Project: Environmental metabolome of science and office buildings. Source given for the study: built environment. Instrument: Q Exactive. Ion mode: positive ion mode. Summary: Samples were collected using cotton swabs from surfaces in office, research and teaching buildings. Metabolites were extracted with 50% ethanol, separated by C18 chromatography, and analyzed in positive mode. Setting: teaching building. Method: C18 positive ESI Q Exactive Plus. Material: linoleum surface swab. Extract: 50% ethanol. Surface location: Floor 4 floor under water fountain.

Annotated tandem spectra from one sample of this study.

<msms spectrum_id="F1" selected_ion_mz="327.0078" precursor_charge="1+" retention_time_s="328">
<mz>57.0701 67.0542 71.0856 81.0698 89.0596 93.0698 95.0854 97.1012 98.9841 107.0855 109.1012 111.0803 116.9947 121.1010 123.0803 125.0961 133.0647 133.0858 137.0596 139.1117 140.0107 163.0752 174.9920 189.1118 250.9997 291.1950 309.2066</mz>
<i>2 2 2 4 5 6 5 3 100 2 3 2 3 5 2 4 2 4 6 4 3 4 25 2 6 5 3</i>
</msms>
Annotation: The ion is C9H19Cl3O4P+. Likely class: Organic phosphoric acids and derivatives. (p = 0.98).
Assigned peaks: 93.0698: C7H9+ | 95.0854: C7H11+ | 121.1010: C9H13+ | 125.0961: C8H13O+ | 139.1117: C9H15O+
Chance of each structure for C9H18Cl3O4P [M+H]+: Tris(1-chloro-2-propyl)phosphate, CC(CCl)OP(=O)(OC(C)CCl)OC(C)CCl (0.28) | bis(1-chloropropan-2-yl) 2-chloropropyl phosphate, CC(Cl)COP(=O)(OC(C)CCl)OC(C)CCl (0.05) | Tris(2-chloropropyl) phosphate, CC(Cl)COP(=O)(OCC(C)Cl)OCC(C)Cl (0.04) | something else (0.63)

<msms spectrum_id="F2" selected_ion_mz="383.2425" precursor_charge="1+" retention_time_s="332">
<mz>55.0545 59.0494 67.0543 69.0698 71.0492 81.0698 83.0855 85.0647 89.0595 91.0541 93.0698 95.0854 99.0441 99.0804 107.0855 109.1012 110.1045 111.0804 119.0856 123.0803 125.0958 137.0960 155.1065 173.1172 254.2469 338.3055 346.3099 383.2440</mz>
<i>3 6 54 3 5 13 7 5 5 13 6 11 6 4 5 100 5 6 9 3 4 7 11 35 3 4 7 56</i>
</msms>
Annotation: Ion formula probably C21H35O6+. Another ion of the same compound would help confirm this. (p = 0.77).
Assigned peaks: 59.0494: C3H7O+ | 67.0543: C5H7+ | 71.0492: C4H7O+ | 81.0698: C6H9+ | 83.0855: C6H11+ | 85.0647: C5H9O+ | 91.0541: C7H7+ | 93.0698: C7H9+ | 95.0854: C7H11+ | 99.0441: C5H7O2+ | 107.0855: C8H11+ | 109.1012: C8H13+ | 111.0804: C7H11O+ | 119.0856: C9H11+ | 137.0960: C9H13O+ | 155.1065: C9H15O2+ | 173.1172: C9H17O3+ | 383.2440: C21H35O6+ precursor

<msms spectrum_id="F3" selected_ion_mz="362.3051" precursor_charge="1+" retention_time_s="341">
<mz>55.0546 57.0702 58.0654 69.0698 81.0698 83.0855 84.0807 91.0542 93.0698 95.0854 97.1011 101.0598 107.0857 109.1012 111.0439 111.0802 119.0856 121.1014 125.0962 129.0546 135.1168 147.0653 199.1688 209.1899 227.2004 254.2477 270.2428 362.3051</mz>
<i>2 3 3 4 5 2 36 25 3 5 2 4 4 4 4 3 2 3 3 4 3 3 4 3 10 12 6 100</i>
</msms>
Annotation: The ion is C23H40NO2+. Likely class: Benzene and substituted derivatives. (p = 1.00).
Assigned peaks: 55.0546: C4H7+ | 57.0702: C4H9+ | 58.0654: C3H8N+ | 69.0698: C5H9+ | 81.0698: C6H9+ | 83.0855: C6H11+ | 84.0807: C5H10N+ | 91.0542: C7H7+ | 93.0698: C7H9+ | 95.0854: C7H11+ | 97.1011: C7H13+ | 101.0598: C5H9O2+ | 107.0857: C8H11+ | 109.1012: C8H13+ | 111.0439: C6H7O2+ | 111.0802: C7H11O+ | 119.0856: C9H11+ | 121.1014: C9H13+ | 125.0962: C8H13O+ | 135.1168: C10H15+ | 199.1688: C12H23O2+ | 209.1899: C14H25O+ | 227.2004: C14H27O2+ | 254.2477: C16H32NO+ | 270.2428: C16H32NO2+ loss of C7H8 | 362.3051: C23H40NO2+ precursor

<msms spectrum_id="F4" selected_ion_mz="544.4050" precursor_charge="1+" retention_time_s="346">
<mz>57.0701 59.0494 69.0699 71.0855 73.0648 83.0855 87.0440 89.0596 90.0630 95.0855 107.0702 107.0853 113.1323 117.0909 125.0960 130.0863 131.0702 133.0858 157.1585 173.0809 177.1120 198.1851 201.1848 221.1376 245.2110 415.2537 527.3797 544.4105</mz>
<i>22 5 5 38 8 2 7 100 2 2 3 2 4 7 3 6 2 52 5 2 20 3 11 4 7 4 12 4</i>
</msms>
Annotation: The ion is C26H58NO10+. Likely class: Organooxygen compounds. (p = 1.00).
Assigned peaks: 57.0701: C4H9+ | 59.0494: C3H7O+ | 69.0699: C5H9+ | 71.0855: C5H11+ | 73.0648: C4H9O+ | 87.0440: C4H7O2+ | 89.0596: C4H9O2+ | 113.1323: C8H17+ | 117.0909: C6H13O2+ | 133.0858: C6H13O3+ | 157.1585: C10H21O+ | 177.1120: C8H17O4+ | 201.1848: C12H25O2+ | 245.2110: C14H29O3+ | 527.3797: C26H55O10+ loss of NH3 | 544.4105: C26H58NO10+ precursor

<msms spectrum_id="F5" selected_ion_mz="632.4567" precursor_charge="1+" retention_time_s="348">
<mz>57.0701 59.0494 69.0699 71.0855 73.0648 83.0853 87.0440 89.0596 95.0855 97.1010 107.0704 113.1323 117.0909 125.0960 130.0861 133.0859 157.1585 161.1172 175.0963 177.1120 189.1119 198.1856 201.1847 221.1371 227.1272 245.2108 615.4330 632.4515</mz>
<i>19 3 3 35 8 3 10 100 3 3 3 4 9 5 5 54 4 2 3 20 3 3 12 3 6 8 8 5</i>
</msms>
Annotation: The ion is C30H66NO12+. Likely class: Organooxygen compounds. (p = 0.99).
Assigned peaks: 57.0701: C4H9+ | 71.0855: C5H11+ | 73.0648: C4H9O+ | 87.0440: C4H7O2+ | 89.0596: C4H9O2+ | 113.1323: C8H17+ | 117.0909: C6H13O2+ | 125.0960: C8H13O+ | 133.0859: C6H13O3+ | 157.1585: C10H21O+ | 177.1120: C8H17O4+ | 201.1847: C12H25O2+ | 227.1272: C12H19O4+ | 245.2108: C14H29O3+ | 632.4515: C30H66NO12+ precursor

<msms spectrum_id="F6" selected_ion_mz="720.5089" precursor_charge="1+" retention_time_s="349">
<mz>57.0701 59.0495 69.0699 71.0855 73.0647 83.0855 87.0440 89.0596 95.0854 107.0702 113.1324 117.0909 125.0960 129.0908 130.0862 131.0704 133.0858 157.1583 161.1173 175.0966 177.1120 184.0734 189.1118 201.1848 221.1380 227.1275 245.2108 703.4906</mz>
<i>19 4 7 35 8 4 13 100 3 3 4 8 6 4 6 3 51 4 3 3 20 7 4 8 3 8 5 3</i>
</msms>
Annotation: C34H74NO14+; most likely C34H70O14 as [M+NH4]+. No structure assigned. Likely class: Organooxygen compounds. (p = 0.92).
Assigned peaks: 57.0701: C4H9+ | 59.0495: C3H7O+ | 69.0699: C5H9+ | 71.0855: C5H11+ | 73.0647: C4H9O+ | 87.0440: C4H7O2+ | 89.0596: C4H9O2+ | 117.0909: C6H13O2+ | 125.0960: C8H13O+ | 129.0908: C7H13O2+ | 133.0858: C6H13O3+ | 157.1583: C10H21O+ | 177.1120: C8H17O4+ | 201.1848: C12H25O2+ | 227.1275: C12H19O4+ | 245.2108: C14H29O3+
Chance of each structure for C34H70O14 [M+NH4]+: CCCCCCCCOCCOCCOCCOCCOCCOCCOCCOCCOCCOCCOCCOCCOCCO (0.43) | something else (0.57)

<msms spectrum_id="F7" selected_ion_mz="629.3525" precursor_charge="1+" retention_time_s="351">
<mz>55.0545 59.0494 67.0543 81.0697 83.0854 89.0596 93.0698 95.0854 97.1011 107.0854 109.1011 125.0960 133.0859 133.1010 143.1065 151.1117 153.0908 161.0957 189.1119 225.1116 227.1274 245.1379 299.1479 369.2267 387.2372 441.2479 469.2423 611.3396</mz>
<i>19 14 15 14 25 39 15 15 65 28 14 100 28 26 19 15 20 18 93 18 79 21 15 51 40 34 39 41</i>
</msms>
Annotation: Formula C32H52O12 ([M+H]+), rings plus double bonds: 7. No structure assigned.
Assigned peaks: 55.0545: C4H7+ | 59.0494: C3H7O+ | 67.0543: C5H7+ | 81.0697: C6H9+ | 83.0854: C6H11+ | 89.0596: C4H9O2+ | 93.0698: C7H9+ | 95.0854: C7H11+ | 97.1011: C7H13+ | 107.0854: C8H11+ | 109.1011: C8H13+ | 125.0960: C8H13O+ | 133.0859: C6H13O3+ | 133.1010: C10H13+ | 143.1065: C8H15O2+ | 151.1117: C10H15O+ | 153.0908: C9H13O2+ | 161.0957: C11H13O+ | 189.1119: C9H17O4+ | 225.1116: C12H17O4+ | 227.1274: C12H19O4+ | 245.1379: C12H21O5+ | 299.1479: C15H23O6+ | 369.2267: C20H33O6+ | 387.2372: C20H35O7+ | 441.2479: C23H37O8+ | 469.2423: C24H37O9+

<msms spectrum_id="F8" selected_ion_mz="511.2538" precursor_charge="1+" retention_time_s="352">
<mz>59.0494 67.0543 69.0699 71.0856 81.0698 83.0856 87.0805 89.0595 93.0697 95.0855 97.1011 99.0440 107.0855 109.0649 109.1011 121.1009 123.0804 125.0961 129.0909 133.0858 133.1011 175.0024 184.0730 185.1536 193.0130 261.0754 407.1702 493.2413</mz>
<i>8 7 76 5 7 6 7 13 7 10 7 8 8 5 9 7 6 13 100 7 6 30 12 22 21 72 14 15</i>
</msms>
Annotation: Ion formula probably C26H39O10+. (p = 0.87).
Assigned peaks: 59.0494: C3H7O+ | 67.0543: C5H7+ | 69.0699: C5H9+ | 71.0856: C5H11+ | 81.0698: C6H9+ | 83.0856: C6H11+ | 87.0805: C5H11O+ | 89.0595: C4H9O2+ | 93.0697: C7H9+ | 95.0855: C7H11+ | 97.1011: C7H13+ | 99.0440: C5H7O2+ | 107.0855: C8H11+ | 109.0649: C7H9O+ | 109.1011: C8H13+ | 121.1009: C9H13+ | 123.0804: C8H11O+ | 125.0961: C8H13O+ | 129.0909: C7H13O2+ | 133.0858: C6H13O3+ | 133.1011: C10H13+ | 184.0730: C9H12O4+• | 185.1536: C11H21O2+ | 193.0130: C9H5O5+ | 261.0754: C14H13O5+ | 407.1702: C21H27O8+ | 493.2413: C26H37O9+ loss of H2O

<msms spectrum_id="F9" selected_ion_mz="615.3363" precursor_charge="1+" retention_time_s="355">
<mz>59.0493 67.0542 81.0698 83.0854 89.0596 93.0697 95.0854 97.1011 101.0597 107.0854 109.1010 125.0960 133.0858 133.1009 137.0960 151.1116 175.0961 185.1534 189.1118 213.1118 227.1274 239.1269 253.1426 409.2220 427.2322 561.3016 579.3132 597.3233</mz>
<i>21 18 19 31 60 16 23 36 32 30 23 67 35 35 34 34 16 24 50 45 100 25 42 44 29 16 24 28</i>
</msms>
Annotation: C31H51O12+; most likely C31H50O12 as [M+H]+. No structure assigned. (p = 0.78).
Assigned peaks: 59.0493: C3H7O+ | 67.0542: C5H7+ | 81.0698: C6H9+ | 83.0854: C6H11+ | 89.0596: C4H9O2+ | 93.0697: C7H9+ | 95.0854: C7H11+ | 97.1011: C7H13+ | 101.0597: C5H9O2+ | 107.0854: C8H11+ | 109.1010: C8H13+ | 125.0960: C8H13O+ | 133.0858: C6H13O3+ | 133.1009: C10H13+ | 137.0960: C9H13O+ | 151.1116: C10H15O+ | 175.0961: C8H15O4+ | 185.1534: C11H21O2+ | 189.1118: C9H17O4+ | 213.1118: C11H17O4+ | 227.1274: C12H19O4+ | 239.1269: C13H19O4+ | 253.1426: C14H21O4+ | 409.2220: C22H33O7+ | 427.2322: C22H35O8+

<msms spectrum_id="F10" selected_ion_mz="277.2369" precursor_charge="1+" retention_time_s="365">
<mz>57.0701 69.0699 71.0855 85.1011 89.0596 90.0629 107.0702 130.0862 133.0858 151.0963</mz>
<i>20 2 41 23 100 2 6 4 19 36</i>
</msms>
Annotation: The ion is C15H33O4+. Likely class: Organooxygen compounds. (p = 1.00).
Assigned peaks: 57.0701: C4H9+ | 71.0855: C5H11+ | 85.1011: C6H13+ | 107.0702: C4H11O3+ | 151.0963: C6H15O4+

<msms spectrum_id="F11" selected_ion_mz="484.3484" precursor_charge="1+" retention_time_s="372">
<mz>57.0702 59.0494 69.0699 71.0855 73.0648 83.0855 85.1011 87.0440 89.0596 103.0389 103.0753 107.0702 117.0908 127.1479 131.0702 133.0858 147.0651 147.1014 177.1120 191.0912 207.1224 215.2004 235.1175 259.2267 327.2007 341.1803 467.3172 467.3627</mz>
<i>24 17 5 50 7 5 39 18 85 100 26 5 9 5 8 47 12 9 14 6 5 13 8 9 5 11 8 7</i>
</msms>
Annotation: C23H50NO9+; most likely C23H46O9 as [M+NH4]+. No structure assigned. (p = 0.98).
Assigned peaks: 57.0702: C4H9+ | 59.0494: C3H7O+ | 69.0699: C5H9+ | 71.0855: C5H11+ | 73.0648: C4H9O+ | 83.0855: C6H11+ | 85.1011: C6H13+ | 87.0440: C4H7O2+ | 89.0596: C4H9O2+ | 103.0389: C4H7O3+ | 103.0753: C5H11O2+ | 107.0702: C4H11O3+ | 117.0908: C6H13O2+ | 127.1479: C9H19+ | 131.0702: C6H11O3+ | 133.0858: C6H13O3+ | 147.0651: C6H11O4+ | 147.1014: C7H15O3+ | 177.1120: C8H17O4+ | 191.0912: C8H15O5+ | 207.1224: C9H19O5+ | 215.2004: C13H27O2+ | 235.1175: C10H19O6+ | 259.2267: C15H31O3+ | 327.2007: C14H31O8+ | 341.1803: C14H29O9+
Chance of each structure for C23H46O9 [M+NH4]+: CCCCCCCCCOCCOCCOCCOCCOCCOCCOCC(=O)O (in silico) (0.18) | something else (0.82)

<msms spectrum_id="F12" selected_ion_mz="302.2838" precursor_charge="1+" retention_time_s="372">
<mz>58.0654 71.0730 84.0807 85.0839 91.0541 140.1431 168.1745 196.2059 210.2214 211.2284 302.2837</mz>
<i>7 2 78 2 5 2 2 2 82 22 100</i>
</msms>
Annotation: The ion is C21H36N+. (p = 1.00).
Assigned peaks: 58.0654: C3H8N+ | 84.0807: C5H10N+ | 91.0541: C7H7+ | 210.2214: C14H28N+ loss of C7H8 | 302.2837: C21H36N+ precursor

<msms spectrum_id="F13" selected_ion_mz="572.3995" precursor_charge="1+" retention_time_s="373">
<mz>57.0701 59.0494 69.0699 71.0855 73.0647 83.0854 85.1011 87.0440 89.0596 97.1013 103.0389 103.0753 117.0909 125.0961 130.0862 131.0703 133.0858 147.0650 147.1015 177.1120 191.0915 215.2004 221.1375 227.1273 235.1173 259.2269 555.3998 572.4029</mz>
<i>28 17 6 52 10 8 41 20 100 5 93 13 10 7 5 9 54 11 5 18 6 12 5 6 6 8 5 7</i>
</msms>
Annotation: C27H58NO11+; most likely C27H54O11 as [M+NH4]+. No structure assigned. (p = 0.97).
Assigned peaks: 57.0701: C4H9+ | 59.0494: C3H7O+ | 69.0699: C5H9+ | 71.0855: C5H11+ | 73.0647: C4H9O+ | 83.0854: C6H11+ | 85.1011: C6H13+ | 87.0440: C4H7O2+ | 89.0596: C4H9O2+ | 97.1013: C7H13+ | 103.0389: C4H7O3+ | 103.0753: C5H11O2+ | 117.0909: C6H13O2+ | 125.0961: C8H13O+ | 131.0703: C6H11O3+ | 133.0858: C6H13O3+ | 147.0650: C6H11O4+ | 147.1015: C7H15O3+ | 177.1120: C8H17O4+ | 191.0915: C8H15O5+ | 215.2004: C13H27O2+ | 221.1375: C10H21O5+ | 227.1273: C12H19O4+ | 235.1173: C10H19O6+ | 259.2269: C15H31O3+ | 572.4029: C27H58NO11+ precursor
Chance of each structure for C27H54O11 [M+NH4]+: CCCCCCCCCOCCOCCOCCOCCOCCOCCOCCOCCOCC(=O)O (in silico) (0.21) | something else (0.79)

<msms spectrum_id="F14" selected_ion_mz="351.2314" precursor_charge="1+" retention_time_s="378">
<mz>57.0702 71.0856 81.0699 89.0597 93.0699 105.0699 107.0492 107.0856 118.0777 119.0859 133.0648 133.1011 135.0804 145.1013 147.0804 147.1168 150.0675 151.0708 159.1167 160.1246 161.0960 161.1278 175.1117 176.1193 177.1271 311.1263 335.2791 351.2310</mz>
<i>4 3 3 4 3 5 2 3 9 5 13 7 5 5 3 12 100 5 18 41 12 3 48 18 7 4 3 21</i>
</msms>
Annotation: The ion is best explained as C24H31O2+.
Assigned peaks: 105.0699: C8H9+ | 119.0859: C9H11+ | 133.0648: C9H9O+ | 133.1011: C10H13+ | 135.0804: C9H11O+ | 145.1013: C11H13+ | 147.1168: C11H15+ | 150.0675: C9H10O2+• | 159.1167: C12H15+ | 160.1246: C12H16+• | 161.0960: C11H13O+ | 175.1117: C12H15O+ | 176.1193: C12H16O+• | 177.1271: C12H17O+ | 351.2310: C24H31O2+ precursor

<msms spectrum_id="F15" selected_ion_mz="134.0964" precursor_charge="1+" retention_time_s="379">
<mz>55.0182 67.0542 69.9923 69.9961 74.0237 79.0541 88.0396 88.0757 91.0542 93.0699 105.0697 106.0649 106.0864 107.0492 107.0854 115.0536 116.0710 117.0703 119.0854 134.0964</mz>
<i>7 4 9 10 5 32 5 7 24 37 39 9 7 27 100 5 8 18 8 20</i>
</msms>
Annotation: The ion is C9H12N+. (p = 0.99).
Assigned peaks: 67.0542: C5H7+ loss of C4H5N | 79.0541: C6H7+ loss of C3H5N | 91.0542: C7H7+ loss of C2H5N | 93.0699: C7H9+ loss of C2H3N | 105.0697: C8H9+ loss of CH3N | 106.0649: C7H8N+ loss of C2H4 | 107.0854: C8H11+ loss of HCN | 117.0703: C9H9+ loss of NH3 | 134.0964: C9H12N+ precursor

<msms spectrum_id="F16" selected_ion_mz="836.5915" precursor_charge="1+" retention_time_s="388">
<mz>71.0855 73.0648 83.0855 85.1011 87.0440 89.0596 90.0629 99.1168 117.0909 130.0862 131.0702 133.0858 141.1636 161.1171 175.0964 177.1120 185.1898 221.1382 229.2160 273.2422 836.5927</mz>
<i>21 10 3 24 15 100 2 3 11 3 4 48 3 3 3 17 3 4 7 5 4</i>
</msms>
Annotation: C40H86NO16+; most likely C40H82O16 as [M+NH4]+. No structure assigned. Likely class: Organooxygen compounds. (p = 0.98).
Assigned peaks: 71.0855: C5H11+ | 73.0648: C4H9O+ | 85.1011: C6H13+ | 87.0440: C4H7O2+ | 89.0596: C4H9O2+ | 117.0909: C6H13O2+ | 131.0702: C6H11O3+ | 133.0858: C6H13O3+ | 177.1120: C8H17O4+ | 229.2160: C14H29O2+ | 273.2422: C16H33O3+ | 836.5927: C40H86NO16+ precursor
Chance of each structure for C40H82O16 [M+NH4]+: CCCCCCCCCCOCCOCCOCCOCCOCCOCCOCCOCCOCCOCCOCCOCCOCCOCCOCCO (0.43) | something else (0.57)

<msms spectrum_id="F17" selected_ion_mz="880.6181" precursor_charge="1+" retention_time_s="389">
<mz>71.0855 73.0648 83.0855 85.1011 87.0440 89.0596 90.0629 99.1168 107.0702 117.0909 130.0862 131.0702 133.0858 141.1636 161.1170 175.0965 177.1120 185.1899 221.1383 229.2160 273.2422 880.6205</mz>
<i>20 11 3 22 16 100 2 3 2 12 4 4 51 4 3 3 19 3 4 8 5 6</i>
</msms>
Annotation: C42H90NO17+; most likely C42H86O17 as [M+NH4]+. No structure assigned. Likely class: Organooxygen compounds. (p = 0.94).
Assigned peaks: 71.0855: C5H11+ | 73.0648: C4H9O+ | 85.1011: C6H13+ | 87.0440: C4H7O2+ | 89.0596: C4H9O2+ | 117.0909: C6H13O2+ | 131.0702: C6H11O3+ | 133.0858: C6H13O3+ | 177.1120: C8H17O4+ | 229.2160: C14H29O2+ | 273.2422: C16H33O3+ | 880.6205: C42H90NO17+ precursor
Chance of each structure for C42H86O17 [M+NH4]+: CCCCCCCCCCOCCOCCOCCOCCOCCOCCOCCOCCOCCOCCOCCOCCOCCOCCOCCOCCO (0.30) | something else (0.70)

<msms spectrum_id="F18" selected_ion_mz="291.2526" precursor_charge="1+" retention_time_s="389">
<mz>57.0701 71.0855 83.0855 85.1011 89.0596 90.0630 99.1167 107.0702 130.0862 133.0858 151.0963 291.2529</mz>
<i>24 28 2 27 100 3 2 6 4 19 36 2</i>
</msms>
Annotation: The ion is C16H35O4+. Likely class: Organooxygen compounds. (p = 1.00).
Assigned peaks: 57.0701: C4H9+ | 71.0855: C5H11+ | 85.1011: C6H13+ | 107.0702: C4H11O3+ | 151.0963: C6H15O4+ | 291.2529: C16H35O4+ precursor

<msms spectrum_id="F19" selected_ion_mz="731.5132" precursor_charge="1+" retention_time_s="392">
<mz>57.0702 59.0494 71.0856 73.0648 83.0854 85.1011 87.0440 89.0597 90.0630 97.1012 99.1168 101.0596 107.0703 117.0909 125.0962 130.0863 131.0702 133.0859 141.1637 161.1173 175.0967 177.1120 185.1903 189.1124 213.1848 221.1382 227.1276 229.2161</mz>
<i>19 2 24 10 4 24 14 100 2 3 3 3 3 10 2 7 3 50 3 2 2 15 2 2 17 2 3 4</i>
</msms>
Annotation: The ion is C36H75O14+. Likely class: Organooxygen compounds. (p = 0.95).
Assigned peaks: 57.0702: C4H9+ | 71.0856: C5H11+ | 73.0648: C4H9O+ | 85.1011: C6H13+ | 87.0440: C4H7O2+ | 89.0597: C4H9O2+ | 117.0909: C6H13O2+ | 133.0859: C6H13O3+ | 177.1120: C8H17O4+ | 213.1848: C13H25O2+ | 229.2161: C14H29O2+

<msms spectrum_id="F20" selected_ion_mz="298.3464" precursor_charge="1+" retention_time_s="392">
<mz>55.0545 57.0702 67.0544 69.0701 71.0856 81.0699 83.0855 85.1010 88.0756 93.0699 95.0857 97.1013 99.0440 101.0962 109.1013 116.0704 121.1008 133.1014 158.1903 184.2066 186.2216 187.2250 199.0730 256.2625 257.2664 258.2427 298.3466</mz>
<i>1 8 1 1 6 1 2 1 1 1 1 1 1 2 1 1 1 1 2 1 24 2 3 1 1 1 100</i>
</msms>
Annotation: The ion is C20H44N+. (p = 1.00).
Assigned peaks: 55.0545: C4H7+ | 57.0702: C4H9+ | 69.0701: C5H9+ | 71.0856: C5H11+ | 83.0855: C6H11+ | 158.1903: C10H24N+ | 186.2216: C12H28N+ | 298.3466: C20H44N+ precursor

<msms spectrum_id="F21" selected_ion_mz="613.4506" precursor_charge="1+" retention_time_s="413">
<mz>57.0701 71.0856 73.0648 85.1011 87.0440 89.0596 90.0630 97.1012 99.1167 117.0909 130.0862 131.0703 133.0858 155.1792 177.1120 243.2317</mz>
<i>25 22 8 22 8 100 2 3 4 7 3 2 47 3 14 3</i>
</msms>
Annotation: The ion is C31H65O11+. Likely class: Organooxygen compounds. (p = 0.97).
Assigned peaks: 57.0701: C4H9+ | 71.0856: C5H11+ | 73.0648: C4H9O+ | 85.1011: C6H13+ | 87.0440: C4H7O2+ | 89.0596: C4H9O2+ | 117.0909: C6H13O2+ | 133.0858: C6H13O3+ | 177.1120: C8H17O4+

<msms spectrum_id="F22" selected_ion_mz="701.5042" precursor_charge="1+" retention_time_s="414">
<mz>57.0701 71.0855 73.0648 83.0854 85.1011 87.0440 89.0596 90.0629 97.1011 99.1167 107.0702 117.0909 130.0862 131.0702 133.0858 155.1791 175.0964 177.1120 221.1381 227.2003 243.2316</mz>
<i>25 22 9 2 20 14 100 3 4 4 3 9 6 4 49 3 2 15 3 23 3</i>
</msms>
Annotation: The ion is C35H73O13+. Likely class: Organooxygen compounds. (p = 0.99).
Assigned peaks: 57.0701: C4H9+ | 71.0855: C5H11+ | 73.0648: C4H9O+ | 85.1011: C6H13+ | 87.0440: C4H7O2+ | 89.0596: C4H9O2+ | 117.0909: C6H13O2+ | 133.0858: C6H13O3+ | 177.1120: C8H17O4+ | 227.2003: C14H27O2+
